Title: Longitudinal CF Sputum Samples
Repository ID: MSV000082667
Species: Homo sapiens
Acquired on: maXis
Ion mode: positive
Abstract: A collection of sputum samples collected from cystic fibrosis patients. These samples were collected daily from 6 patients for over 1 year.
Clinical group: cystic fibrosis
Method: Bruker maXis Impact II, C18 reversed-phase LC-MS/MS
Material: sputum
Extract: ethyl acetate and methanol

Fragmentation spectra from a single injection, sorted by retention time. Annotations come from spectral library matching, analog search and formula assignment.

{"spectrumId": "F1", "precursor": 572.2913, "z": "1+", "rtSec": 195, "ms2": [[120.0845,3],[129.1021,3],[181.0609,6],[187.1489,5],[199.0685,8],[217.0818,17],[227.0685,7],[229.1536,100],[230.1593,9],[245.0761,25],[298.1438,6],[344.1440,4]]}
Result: Ion C25H42N5O10+, likely [M+H]+ of C25H41N5O10; structure open. (p = 0.94).
Peaks:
m/z 181.0609 C8H9N2O3+
m/z 187.1489 C14H19+
m/z 217.0818 C8H13N2O5+
m/z 229.1536 C11H21N2O3+
m/z 245.0761 C9H13N2O6+
m/z 298.1438 C18H20NO3+

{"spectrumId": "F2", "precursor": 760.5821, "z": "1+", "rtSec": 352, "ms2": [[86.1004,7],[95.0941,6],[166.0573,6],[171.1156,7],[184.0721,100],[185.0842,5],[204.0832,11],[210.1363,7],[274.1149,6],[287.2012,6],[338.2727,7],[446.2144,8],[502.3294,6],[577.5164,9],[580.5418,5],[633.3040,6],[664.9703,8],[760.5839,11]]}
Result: Fragments are those of a phosphatidylcholine. Mass fits PC 34:1, C42H82NO8P, as [M+H]+. Only the total of carbons and double bonds is known.
Peaks:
m/z 287.2012 C19H27O2+
m/z 502.3294 C26H49NO6P+
m/z 577.5164 C37H69O4+
m/z 760.5839 C42H83NO8P+ precursor

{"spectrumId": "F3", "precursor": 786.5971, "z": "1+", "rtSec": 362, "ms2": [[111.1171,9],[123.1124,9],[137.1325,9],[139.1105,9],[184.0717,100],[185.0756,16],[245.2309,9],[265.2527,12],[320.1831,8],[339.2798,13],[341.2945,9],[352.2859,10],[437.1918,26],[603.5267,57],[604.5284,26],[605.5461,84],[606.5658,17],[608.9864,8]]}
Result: PC 36:2, C44H84NO8P, [M+H]+; phosphatidylcholine by its class-specific fragments. Sum composition; the individual chains are not resolved.
Peaks:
m/z 111.1171 C8H15+
m/z 137.1325 C10H17+
m/z 265.2527 C18H33O+
m/z 352.2859 C21H38NO3+
m/z 605.5461 C39H73O4+

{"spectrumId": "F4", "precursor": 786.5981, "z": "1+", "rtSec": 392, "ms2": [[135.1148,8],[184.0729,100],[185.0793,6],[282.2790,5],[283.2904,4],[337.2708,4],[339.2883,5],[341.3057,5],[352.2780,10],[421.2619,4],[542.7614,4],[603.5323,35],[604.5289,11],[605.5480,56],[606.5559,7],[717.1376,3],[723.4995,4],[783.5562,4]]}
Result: PC 36:2, C44H84NO8P, [M+H]+; phosphatidylcholine by its class-specific fragments. Only the total of carbons and double bonds is known.
Peaks:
m/z 282.2790 C18H36NO+
m/z 339.2883 C21H39O3+
m/z 341.3057 C21H41O3+
m/z 603.5323 C39H71O4+
m/z 604.5289 C38H70NO4+
m/z 605.5480 C39H73O4+
m/z 606.5559 C35H77NO4P+

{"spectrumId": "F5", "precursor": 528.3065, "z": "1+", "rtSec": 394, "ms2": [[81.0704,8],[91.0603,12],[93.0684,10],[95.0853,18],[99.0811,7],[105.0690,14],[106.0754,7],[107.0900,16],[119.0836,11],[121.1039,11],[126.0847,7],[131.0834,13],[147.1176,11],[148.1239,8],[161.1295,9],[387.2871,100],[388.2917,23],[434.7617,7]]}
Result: Lipid: LPE 22:5 (C27H46NO7P, [M+H]+). The chain is known only by its carbons and double bonds.
Peaks:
m/z 81.0704 C6H9+
m/z 95.0853 C7H11+
m/z 99.0811 C6H11O+
m/z 105.0690 C8H9+
m/z 387.2871 C25H39O3+

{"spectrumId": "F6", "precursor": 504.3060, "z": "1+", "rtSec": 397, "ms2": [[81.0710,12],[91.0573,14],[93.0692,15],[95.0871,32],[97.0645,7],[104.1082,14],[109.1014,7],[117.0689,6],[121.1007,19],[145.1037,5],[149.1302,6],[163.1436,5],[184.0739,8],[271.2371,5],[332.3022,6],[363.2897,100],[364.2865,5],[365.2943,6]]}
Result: Ion formula C25H47NO7P+; adduct and structure open. Likely class: Glycerophospholipids. (p = 1.00).
Peaks:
m/z 93.0692 C7H9+
m/z 97.0645 C6H9O+
m/z 109.1014 C8H13+
m/z 117.0689 C9H9+
m/z 121.1007 C9H13+
m/z 363.2897 C23H39O3+

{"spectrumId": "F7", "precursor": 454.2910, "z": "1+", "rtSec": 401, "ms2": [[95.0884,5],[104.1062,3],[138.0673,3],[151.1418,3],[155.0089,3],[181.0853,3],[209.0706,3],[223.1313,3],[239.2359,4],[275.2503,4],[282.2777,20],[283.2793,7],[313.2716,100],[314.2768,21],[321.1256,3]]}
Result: lysophosphatidylethanolamine; LPE 16:0; C21H44NO7P; [M+H]+. Branching and the place of the chain on the backbone are not determined.
Peaks:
m/z 282.2777 C18H36NO+
m/z 313.2716 C19H37O3+

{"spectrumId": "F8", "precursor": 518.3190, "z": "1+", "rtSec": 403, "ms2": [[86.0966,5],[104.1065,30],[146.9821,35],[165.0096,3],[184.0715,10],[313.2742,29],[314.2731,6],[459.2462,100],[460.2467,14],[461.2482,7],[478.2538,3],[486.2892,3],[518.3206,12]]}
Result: C24H50NO7P, [M+Na]+: LPC 16:0 or an isomer (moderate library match). Branching and the place of the chain on the backbone are not determined. Class: lysophosphatidylcholine.
Peaks:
m/z 86.0966 C5H12N+
m/z 104.1065 C5H14NO+
m/z 146.9821 C2H5NaO4P+
m/z 313.2742 C19H37O3+
m/z 459.2462 C21H41NaO7P+ (C3H9N lost)
m/z 518.3206 C24H50NNaO7P+ precursor

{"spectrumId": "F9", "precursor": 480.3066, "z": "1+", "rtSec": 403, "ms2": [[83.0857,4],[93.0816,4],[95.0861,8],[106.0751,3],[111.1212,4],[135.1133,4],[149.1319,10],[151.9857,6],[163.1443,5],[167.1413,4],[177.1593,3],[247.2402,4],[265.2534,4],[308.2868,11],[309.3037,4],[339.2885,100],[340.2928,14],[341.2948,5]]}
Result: [M+H]+ of LPE 18:1, C23H46NO7P (rule-based lipid annotation). Double-bond position and branching are not determined.
Peaks:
m/z 83.0857 C6H11+
m/z 95.0861 C7H11+
m/z 149.1319 C11H17+
m/z 265.2534 C18H33O+
m/z 339.2885 C21H39O3+

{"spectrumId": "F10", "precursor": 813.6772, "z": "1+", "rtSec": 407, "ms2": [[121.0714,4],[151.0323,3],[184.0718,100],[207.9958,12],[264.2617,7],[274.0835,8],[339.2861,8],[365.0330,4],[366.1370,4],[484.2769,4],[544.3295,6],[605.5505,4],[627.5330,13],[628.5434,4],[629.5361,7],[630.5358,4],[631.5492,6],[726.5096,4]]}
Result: Lipid: SM 42:2;O2 (C47H93N2O6P, [M+H]+). Only the total of carbons and double bonds is known.
Peaks:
m/z 274.0835 C11H17NO5P+
m/z 628.5434 C37H75NO4P+
m/z 629.5361 C36H74N2O4P+
m/z 631.5492 C36H76N2O4P+

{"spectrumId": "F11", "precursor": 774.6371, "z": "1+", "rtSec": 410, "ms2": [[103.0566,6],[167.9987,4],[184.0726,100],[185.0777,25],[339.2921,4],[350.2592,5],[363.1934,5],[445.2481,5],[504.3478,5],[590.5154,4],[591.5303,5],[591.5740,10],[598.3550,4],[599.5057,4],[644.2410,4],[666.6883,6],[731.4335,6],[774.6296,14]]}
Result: ether phosphatidylcholine; PC O-36:1; C44H88NO7P; [M+H]+. Sum composition; the individual chains are not resolved.
Peaks:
m/z 591.5303 C38H71O4+
m/z 774.6296 C44H89NO7P+ precursor

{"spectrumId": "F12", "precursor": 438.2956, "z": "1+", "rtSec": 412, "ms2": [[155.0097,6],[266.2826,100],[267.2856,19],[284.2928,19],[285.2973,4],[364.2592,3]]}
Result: Lipid LPE O-16:1 (C21H44NO6P, [M+H]+), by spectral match. Belongs to ether lysophosphatidylethanolamine.
Peaks:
m/z 155.0097 C3H8O5P+
m/z 266.2826 C18H36N+
m/z 284.2928 C18H38NO+
m/z 364.2592 C18H39NO4P+ (C3H6O2 lost)

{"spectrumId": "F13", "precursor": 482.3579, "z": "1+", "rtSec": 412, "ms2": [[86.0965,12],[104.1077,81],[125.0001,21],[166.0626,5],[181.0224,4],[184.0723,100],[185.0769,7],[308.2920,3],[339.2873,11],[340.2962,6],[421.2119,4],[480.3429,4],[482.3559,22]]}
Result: C24H52NO6P, [M+H]+: LPC O-16:0 or an isomer (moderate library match). The spectrum gives chain length, not branching or attachment site. Belongs to ether lysophosphatidylcholine.
Peaks:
m/z 86.0965 C5H12N+
m/z 104.1077 C5H14NO+
m/z 125.0001 C2H6O4P+
m/z 166.0626 C5H13NO3P+
m/z 482.3559 C24H53NO6P+ precursor

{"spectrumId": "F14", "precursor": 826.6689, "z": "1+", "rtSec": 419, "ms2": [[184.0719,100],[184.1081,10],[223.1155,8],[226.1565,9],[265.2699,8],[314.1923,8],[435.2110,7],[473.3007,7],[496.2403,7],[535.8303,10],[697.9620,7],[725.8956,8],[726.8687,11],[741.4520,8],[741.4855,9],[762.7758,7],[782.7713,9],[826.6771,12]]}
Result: ether phosphatidylcholine; PC O-40:3; C48H92NO7P; [M+H]+. Sum composition; the individual chains are not resolved.
Peaks:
m/z 226.1565 C9H25NO3P+
m/z 473.3007 C25H46O6P+

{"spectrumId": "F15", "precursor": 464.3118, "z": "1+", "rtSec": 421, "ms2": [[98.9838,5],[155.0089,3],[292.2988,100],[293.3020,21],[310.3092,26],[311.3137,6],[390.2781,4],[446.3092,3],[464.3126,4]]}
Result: C23H46NO6P, seen as [M+H]+: LPE O-18:2. Compound class: ether lysophosphatidylethanolamine.
Peaks:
m/z 292.2988 C20H38N+
m/z 310.3092 C20H40NO+
m/z 390.2781 C20H41NO4P+ (C3H6O2 lost)
m/z 464.3126 C23H47NO6P+ precursor

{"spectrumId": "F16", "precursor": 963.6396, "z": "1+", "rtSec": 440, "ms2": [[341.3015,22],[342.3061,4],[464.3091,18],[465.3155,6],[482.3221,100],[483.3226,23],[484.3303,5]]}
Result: Ion formula C46H97N2O14P2+; adduct and structure open. Likely class: Glycerophospholipids. (p = 0.95).
Peaks:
m/z 482.3221 C23H49NO7P+

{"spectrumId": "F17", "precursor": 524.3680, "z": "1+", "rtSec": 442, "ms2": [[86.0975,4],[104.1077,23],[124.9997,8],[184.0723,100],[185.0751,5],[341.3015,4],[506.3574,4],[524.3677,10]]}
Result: Level 3: LPC 18:0 | C26H54NO7P | [M+H]+.
Peaks:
m/z 104.1077 C5H14NO+
m/z 124.9997 C2H6O4P+
m/z 506.3574 C26H53NO6P+ (H2O lost)
m/z 524.3677 C26H55NO7P+ precursor

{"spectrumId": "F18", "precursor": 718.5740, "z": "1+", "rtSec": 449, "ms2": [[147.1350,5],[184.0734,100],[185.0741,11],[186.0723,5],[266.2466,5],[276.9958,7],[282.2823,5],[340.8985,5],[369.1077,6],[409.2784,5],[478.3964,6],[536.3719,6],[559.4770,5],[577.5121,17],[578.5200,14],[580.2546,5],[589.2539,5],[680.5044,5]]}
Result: [M+H]+ of PC O-32:1, C40H80NO7P (rule-based lipid annotation).
Peaks:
m/z 266.2466 C17H32NO+
m/z 536.3719 C27H55NO7P+

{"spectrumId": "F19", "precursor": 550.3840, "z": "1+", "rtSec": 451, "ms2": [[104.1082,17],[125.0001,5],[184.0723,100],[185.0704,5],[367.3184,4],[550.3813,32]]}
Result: Level 3: LPC 20:1 | C28H56NO7P | [M+H]+.
Peaks:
m/z 125.0001 C2H6O4P+
m/z 367.3184 C23H43O3+
m/z 550.3813 C28H57NO7P+ precursor

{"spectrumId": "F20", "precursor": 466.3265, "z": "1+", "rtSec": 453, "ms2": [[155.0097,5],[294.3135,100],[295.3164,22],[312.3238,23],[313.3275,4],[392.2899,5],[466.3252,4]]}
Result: Ion formula C23H49NO6P+; adduct and structure open. Likely class: Glycerophospholipids. (p = 1.00).
Peaks:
m/z 155.0097 C3H8O5P+
m/z 294.3135 C20H40N+
m/z 392.2899 C20H43NO4P+ (C3H6O2 lost)
m/z 466.3252 C23H49NO6P+ precursor

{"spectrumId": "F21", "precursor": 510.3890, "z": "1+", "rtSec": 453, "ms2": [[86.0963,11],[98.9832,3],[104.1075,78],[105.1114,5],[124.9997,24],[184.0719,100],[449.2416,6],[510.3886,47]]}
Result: C26H56NO6P, seen as [M+H]+: LPC O-18:0. Belongs to ether lysophosphatidylcholine.
Peaks:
m/z 86.0963 C5H12N+
m/z 104.1075 C5H14NO+
m/z 124.9997 C2H6O4P+
m/z 510.3886 C26H57NO6P+ precursor

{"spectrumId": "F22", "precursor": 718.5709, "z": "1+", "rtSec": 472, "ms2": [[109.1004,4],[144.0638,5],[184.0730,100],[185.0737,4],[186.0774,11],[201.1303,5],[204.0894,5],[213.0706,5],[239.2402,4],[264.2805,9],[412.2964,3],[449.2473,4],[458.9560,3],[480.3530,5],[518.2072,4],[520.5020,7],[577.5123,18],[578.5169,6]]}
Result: Lipid: PC O-32:1 (C40H80NO7P, [M+H]+). Only the total of carbons and double bonds is known.

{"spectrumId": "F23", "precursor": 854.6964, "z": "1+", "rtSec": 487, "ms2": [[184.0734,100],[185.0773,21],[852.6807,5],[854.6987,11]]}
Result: [M+H]+ of PC O-42:3, C50H96NO7P (rule-based lipid annotation).

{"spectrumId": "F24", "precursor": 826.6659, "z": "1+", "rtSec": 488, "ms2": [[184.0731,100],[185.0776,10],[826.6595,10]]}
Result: Level 3: PC O-40:3 | C48H92NO7P | [M+H]+. Only the total of carbons and double bonds is known.

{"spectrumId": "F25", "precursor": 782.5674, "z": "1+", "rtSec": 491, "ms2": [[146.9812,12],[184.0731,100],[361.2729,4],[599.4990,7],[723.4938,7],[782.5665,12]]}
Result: Ion formula C42H82NNaO8P+; adduct and structure open. Likely class: Glycerophospholipids. (p = 0.97).
Peaks:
m/z 146.9812 C2H5NaO4P+
m/z 361.2729 C23H37O3+
m/z 723.4938 C39H73NaO8P+ (C3H9N lost)
m/z 782.5665 C42H82NNaO8P+ precursor

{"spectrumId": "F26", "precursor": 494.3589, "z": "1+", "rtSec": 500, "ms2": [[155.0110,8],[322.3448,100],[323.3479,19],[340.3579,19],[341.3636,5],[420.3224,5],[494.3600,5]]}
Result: LPE O-20:1, C25H52NO6P, [M+H]+ (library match). Class: ether lysophosphatidylethanolamine.
Peaks:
m/z 155.0110 C3H8O5P+
m/z 322.3448 C22H44N+
m/z 340.3579 C22H46NO+
m/z 420.3224 C22H47NO4P+ (C3H6O2 lost)
m/z 494.3600 C25H53NO6P+ precursor

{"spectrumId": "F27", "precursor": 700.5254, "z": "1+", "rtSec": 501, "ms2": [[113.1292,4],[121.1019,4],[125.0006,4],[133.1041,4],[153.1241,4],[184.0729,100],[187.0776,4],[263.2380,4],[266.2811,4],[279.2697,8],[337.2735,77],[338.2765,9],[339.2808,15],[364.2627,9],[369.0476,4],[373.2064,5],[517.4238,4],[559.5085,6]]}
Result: Ion formula C39H75NO7P+; adduct and structure open. Likely class: Glycerophospholipids. (p = 0.95).
Peaks:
m/z 263.2380 C18H31O+
m/z 337.2735 C21H37O3+
m/z 364.2627 C25H34NO+
m/z 559.5085 C37H67O3+

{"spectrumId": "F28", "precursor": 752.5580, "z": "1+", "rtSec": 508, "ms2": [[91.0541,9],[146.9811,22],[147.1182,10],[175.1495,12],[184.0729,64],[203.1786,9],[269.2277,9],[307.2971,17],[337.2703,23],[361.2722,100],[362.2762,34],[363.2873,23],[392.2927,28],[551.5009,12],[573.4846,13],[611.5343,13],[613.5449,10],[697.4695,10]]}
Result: Ion formula C43H79NO7P+; adduct and structure open. Likely class: Glycerophospholipids. (p = 0.99).
Peaks:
m/z 91.0541 C7H7+
m/z 203.1786 C15H23+
m/z 361.2722 C23H37O3+
m/z 363.2873 C23H39O3+
m/z 551.5009 C35H67O4+
m/z 573.4846 C37H65O4+

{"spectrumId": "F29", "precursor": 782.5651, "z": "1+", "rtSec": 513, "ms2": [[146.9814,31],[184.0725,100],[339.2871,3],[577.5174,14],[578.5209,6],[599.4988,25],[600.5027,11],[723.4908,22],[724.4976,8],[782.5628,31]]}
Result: Ion formula C42H82NNaO8P+; adduct and structure open. Likely class: Glycerophospholipids. (p = 0.97).
Peaks:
m/z 146.9814 C2H5NaO4P+
m/z 599.4988 C37H68NaO4+
m/z 723.4908 C39H73NaO8P+ (C3H9N lost)
m/z 782.5628 C42H82NNaO8P+ precursor
